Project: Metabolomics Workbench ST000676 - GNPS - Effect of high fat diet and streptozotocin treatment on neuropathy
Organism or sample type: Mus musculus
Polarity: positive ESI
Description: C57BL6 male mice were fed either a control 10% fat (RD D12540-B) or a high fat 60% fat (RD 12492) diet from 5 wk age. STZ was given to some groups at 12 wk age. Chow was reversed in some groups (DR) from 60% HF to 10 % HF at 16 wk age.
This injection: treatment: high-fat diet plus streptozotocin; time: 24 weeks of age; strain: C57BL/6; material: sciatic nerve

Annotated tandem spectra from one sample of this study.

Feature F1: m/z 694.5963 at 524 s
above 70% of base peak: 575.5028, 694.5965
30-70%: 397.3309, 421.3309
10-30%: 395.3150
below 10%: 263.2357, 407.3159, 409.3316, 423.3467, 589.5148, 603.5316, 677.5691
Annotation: C42H80NO6+; most likely C42H76O6 as [M+NH4]+. No structure assigned.
Annotated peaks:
- m/z 694.5965 precursor
- m/z 603.5316 C39H71O4+
- m/z 589.5148 C38H69O4+
- m/z 575.5028 C37H67O4+
- m/z 423.3467 C26H47O4+
- m/z 421.3309 C26H45O4+
- m/z 397.3309 C24H45O4+
- m/z 395.3150 C24H43O4+
- m/z 263.2357 C18H31O+

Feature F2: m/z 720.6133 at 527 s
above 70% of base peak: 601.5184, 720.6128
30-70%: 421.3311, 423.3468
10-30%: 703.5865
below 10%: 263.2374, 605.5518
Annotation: C44H82NO6+; most likely C44H78O6 as [M+NH4]+. No structure assigned. Class: Glycerolipids.
Annotated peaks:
- m/z 720.6128 precursor
- m/z 703.5865 C44H79O6+
- m/z 601.5184 C39H69O4+
- m/z 423.3468 C26H47O4+
- m/z 421.3311 C26H45O4+
- m/z 263.2374 C18H31O+

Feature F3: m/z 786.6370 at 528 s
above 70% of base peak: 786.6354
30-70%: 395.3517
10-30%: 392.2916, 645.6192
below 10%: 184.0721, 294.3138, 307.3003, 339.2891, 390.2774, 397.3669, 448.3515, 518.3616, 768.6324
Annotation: The ion is C45H89NO7P+. Class: Glycerophospholipids.
Annotated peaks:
- m/z 786.6354 precursor
- m/z 645.6192 C43H81O3+
- m/z 518.3616 C27H53NO6P+
- m/z 397.3669 C25H49O3+
- m/z 395.3517 C25H47O3+
- m/z 184.0721 C5H15NO4P+

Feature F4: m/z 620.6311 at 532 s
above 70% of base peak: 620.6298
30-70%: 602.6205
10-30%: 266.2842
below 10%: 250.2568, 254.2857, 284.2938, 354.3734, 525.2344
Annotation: The ion is C41H82NO2+. Class: Sphingolipids.
Annotated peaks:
- m/z 620.6298 precursor
- m/z 602.6205 C41H80NO+
- m/z 354.3734 C23H48NO+
- m/z 284.2938 C18H38NO+
- m/z 266.2842 C18H36N+

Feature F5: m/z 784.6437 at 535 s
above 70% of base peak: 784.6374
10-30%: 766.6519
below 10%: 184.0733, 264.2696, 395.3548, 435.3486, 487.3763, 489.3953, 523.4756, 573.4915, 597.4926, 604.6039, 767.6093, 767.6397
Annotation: The ion is best explained as C49H86NO6+.
Annotated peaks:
- m/z 784.6374 precursor
- m/z 767.6397 C49H85NO5+•
- m/z 604.6039 C40H78NO2+
- m/z 523.4756 C36H61NO+•
- m/z 489.3953 C31H53O4+
- m/z 487.3763 C31H51O4+
- m/z 395.3548 C28H45N+•
- m/z 264.2696 C18H34N+
- m/z 184.0733 C9H12O4+•

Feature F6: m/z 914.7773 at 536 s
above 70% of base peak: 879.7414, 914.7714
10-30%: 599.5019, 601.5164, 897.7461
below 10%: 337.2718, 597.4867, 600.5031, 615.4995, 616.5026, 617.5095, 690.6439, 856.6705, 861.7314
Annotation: C57H104NO7+; most likely C57H100O7 as [M+NH4]+. No structure assigned. Class: Glycerolipids.
Annotated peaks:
- m/z 914.7714 precursor
- m/z 897.7461 C57H101O7+
- m/z 879.7414 C57H99O6+
- m/z 617.5095 C39H69O5+
- m/z 615.4995 C39H67O5+
- m/z 601.5164 C39H69O4+
- m/z 599.5019 C39H67O4+
- m/z 597.4867 C39H65O4+

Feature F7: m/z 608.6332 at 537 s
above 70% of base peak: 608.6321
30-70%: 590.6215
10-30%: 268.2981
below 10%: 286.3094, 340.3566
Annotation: C40H82NO2+; most likely C40H81NO2 as [M+H]+. No structure assigned. Class: Fatty Acyls.
Structure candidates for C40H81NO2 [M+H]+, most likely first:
- 30% N-[(2S,3R)-3-hydroxyoctadecan-2-yl]docosanamide, CCCCCCCCCCCCCCCCCCCCCC(=O)NC(C)C(O)CCCCCCCCCCCCCCC
- 5% CCCCCCCCCCCCCCCCCCCCCC(=O)NC(CO)CCCCCCCCCCCCCCCC (in silico)
- 65% not listed
Annotated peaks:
- m/z 608.6321 precursor
- m/z 590.6215 C40H80NO+
- m/z 340.3566 C22H46NO+
- m/z 286.3094 C18H40NO+
- m/z 268.2981 C18H38N+

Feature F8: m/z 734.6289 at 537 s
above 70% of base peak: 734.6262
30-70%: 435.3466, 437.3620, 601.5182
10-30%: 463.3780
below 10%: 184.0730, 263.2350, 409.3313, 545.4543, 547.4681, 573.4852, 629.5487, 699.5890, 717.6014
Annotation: [M+NH4]+ of TG 42:3, C45H80O6 (rule-based lipid annotation).
Annotated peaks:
- m/z 734.6262 precursor
- m/z 717.6014 C45H81O6+
- m/z 601.5182 C39H69O4+
- m/z 573.4852 C37H65O4+
- m/z 547.4681 C35H63O4+
- m/z 463.3780 C29H51O4+
- m/z 437.3620 C27H49O4+
- m/z 435.3466 C27H47O4+
- m/z 263.2350 C18H31O+

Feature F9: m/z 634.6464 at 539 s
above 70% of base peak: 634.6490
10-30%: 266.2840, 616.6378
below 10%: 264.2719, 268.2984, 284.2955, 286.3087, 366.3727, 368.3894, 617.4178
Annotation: The ion is C42H84NO2+.
Annotated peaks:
- m/z 634.6490 precursor
- m/z 616.6378 C42H82NO+
- m/z 368.3894 C24H50NO+
- m/z 286.3087 C18H40NO+
- m/z 284.2955 C18H38NO+
- m/z 268.2984 C18H38N+
- m/z 266.2840 C18H36N+

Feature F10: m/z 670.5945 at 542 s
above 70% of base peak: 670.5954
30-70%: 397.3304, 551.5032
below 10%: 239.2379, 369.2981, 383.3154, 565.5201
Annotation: C40H80NO6+; most likely C40H76O6 as [M+NH4]+. No structure assigned. Class: Glycerolipids.
Annotated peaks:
- m/z 670.5954 precursor
- m/z 551.5032 C35H67O4+
- m/z 397.3304 C24H45O4+
- m/z 383.3154 C23H43O4+
- m/z 369.2981 C22H41O4+

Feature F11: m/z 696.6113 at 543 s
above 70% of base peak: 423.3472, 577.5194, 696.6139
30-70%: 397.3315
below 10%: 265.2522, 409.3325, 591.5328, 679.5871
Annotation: C42H82NO6+; most likely C42H78O6 as [M+NH4]+. No structure assigned.
Annotated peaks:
- m/z 696.6139 precursor
- m/z 577.5194 C37H69O4+
- m/z 423.3472 C26H47O4+
- m/z 397.3315 C24H45O4+

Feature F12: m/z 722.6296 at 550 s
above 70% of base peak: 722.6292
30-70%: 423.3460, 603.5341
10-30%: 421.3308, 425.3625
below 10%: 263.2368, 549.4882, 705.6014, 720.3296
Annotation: C44H84NO6+; most likely C44H80O6 as [M+NH4]+. No structure assigned. Class: Glycerolipids.
Annotated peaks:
- m/z 722.6292 precursor
- m/z 603.5341 C39H71O4+
- m/z 425.3625 C26H49O4+
- m/z 423.3460 C26H47O4+
- m/z 421.3308 C26H45O4+
